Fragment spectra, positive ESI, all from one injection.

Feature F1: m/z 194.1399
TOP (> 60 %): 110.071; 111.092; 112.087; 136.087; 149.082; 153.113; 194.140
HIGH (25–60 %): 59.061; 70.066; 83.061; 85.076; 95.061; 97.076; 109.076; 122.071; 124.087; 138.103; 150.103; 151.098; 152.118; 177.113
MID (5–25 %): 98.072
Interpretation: Ion formula C9H16N5+; adduct and structure open. Observed at 8.1 min.
Peak assignments: 59.061 = C2H7N2+ | 70.066 = C4H8N+ | 83.061 = C4H7N2+ | 85.076 = C4H9N2+ | 95.061 = C5H7N2+ (C4H9N3 lost) | 97.076 = C5H9N2+ (C4H7N3 lost) | 98.072 = C4H8N3+ (C5H8N2 lost) | 109.076 = C6H9N2+ (C3H7N3 lost) | 110.071 = C5H8N3+ (C4H8N2 lost) | 111.092 = C6H11N2+ (C3H5N3 lost) | 112.087 = C5H10N3+ (C4H6N2 lost) | 122.071 = C6H8N3+ (C3H8N2 lost) | 124.087 = C6H10N3+ (C3H6N2 lost) | 136.087 = C7H10N3+ (C2H6N2 lost) | 138.103 = C7H12N3+ (C2H4N2 lost) | 149.082 = C7H9N4+ (C2H7N lost) | 150.103 = C8H12N3+ (CH4N2 lost) | 151.098 = C7H11N4+ (C2H5N lost) | 152.118 = C8H14N3+ (CH2N2 lost) | 153.113 = C7H13N4+ (C2H3N lost) | 194.140 = C9H16N5+ (precursor)

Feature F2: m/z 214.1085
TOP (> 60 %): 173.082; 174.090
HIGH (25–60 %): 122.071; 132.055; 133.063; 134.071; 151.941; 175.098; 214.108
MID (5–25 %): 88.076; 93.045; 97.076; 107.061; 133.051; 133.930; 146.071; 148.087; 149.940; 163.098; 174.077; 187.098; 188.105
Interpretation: Ion formula C11H12N5+; adduct and structure open. Observed at 8.2 min.
Peak assignments: 93.045 = C5H5N2+ | 97.076 = C5H9N2+ | 107.061 = C6H7N2+ | 122.071 = C6H8N3+ (C5H4N2 lost) | 132.055 = C7H6N3+ (C4H6N2 lost) | 133.051 = C6H5N4+ (C5H7N lost) | 133.063 = C7H7N3+• | 134.071 = C7H8N3+ (C4H4N2 lost) | 146.071 = C8H8N3+ (C3H4N2 lost) | 148.087 = C8H10N3+ (C3H2N2 lost) | 173.082 = C9H9N4+ (C2H3N lost) | 174.077 = C8H8N5+ (C3H4 lost) | 174.090 = C9H10N4+• | 175.098 = C9H11N4+ (C2HN lost) | 187.098 = C10H11N4+ (HCN lost) | 188.105 = C10H12N4+• | 214.108 = C11H12N5+ (precursor)

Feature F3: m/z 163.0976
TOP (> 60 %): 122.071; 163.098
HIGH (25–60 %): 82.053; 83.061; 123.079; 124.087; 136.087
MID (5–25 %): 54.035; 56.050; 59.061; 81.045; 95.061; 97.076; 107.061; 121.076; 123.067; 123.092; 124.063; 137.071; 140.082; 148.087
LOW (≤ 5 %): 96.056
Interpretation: Ion formula C8H11N4+; adduct and structure open. Observed at 8.2 min.
Peak assignments: 54.035 = C3H4N+ | 56.050 = C3H6N+ | 59.061 = C2H7N2+ | 81.045 = C4H5N2+ (C4H6N2 lost) | 83.061 = C4H7N2+ (C4H4N2 lost) | 95.061 = C5H7N2+ (C3H4N2 lost) | 96.056 = C4H6N3+ (C4H5N lost) | 97.076 = C5H9N2+ (C3H2N2 lost) | 107.061 = C6H7N2+ (C2H4N2 lost) | 121.076 = C7H9N2+ (CH2N2 lost) | 122.071 = C6H8N3+ (C2H3N lost) | 123.067 = C5H7N4+ (C3H4 lost) | 123.079 = C6H9N3+• | 123.092 = C7H11N2+ (CN2 lost) | 124.087 = C6H10N3+ (C2HN lost) | 136.087 = C7H10N3+ (HCN lost) | 163.098 = C8H11N4+ (precursor)

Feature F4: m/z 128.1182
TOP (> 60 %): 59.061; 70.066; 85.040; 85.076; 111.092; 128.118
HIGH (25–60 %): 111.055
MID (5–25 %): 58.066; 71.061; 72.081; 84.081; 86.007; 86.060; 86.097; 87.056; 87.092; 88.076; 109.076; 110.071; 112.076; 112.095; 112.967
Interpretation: Ion formula C6H14N3+; adduct and structure open. Observed at 8.3 min.
Peak assignments: 58.066 = C3H8N+ (C3H6N2 lost) | 59.061 = C2H7N2+ (C4H7N lost) | 70.066 = C4H8N+ (C2H6N2 lost) | 71.061 = C3H7N2+ (C3H7N lost) | 72.081 = C4H10N+ (C2H4N2 lost) | 84.081 = C5H10N+ (CH4N2 lost) | 85.076 = C4H9N2+ (C2H5N lost) | 86.097 = C5H12N+ (CH2N2 lost) | 87.092 = C4H11N2+ (C2H3N lost) | 111.092 = C6H11N2+ (NH3 lost) | 128.118 = C6H14N3+ (precursor)

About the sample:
Source: Homo sapiens
MS platform: Q Exactive
Study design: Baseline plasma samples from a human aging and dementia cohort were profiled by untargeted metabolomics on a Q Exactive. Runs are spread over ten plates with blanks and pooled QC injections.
Run details: material: blood plasma
Title: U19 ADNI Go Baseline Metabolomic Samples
Keywords: plasma
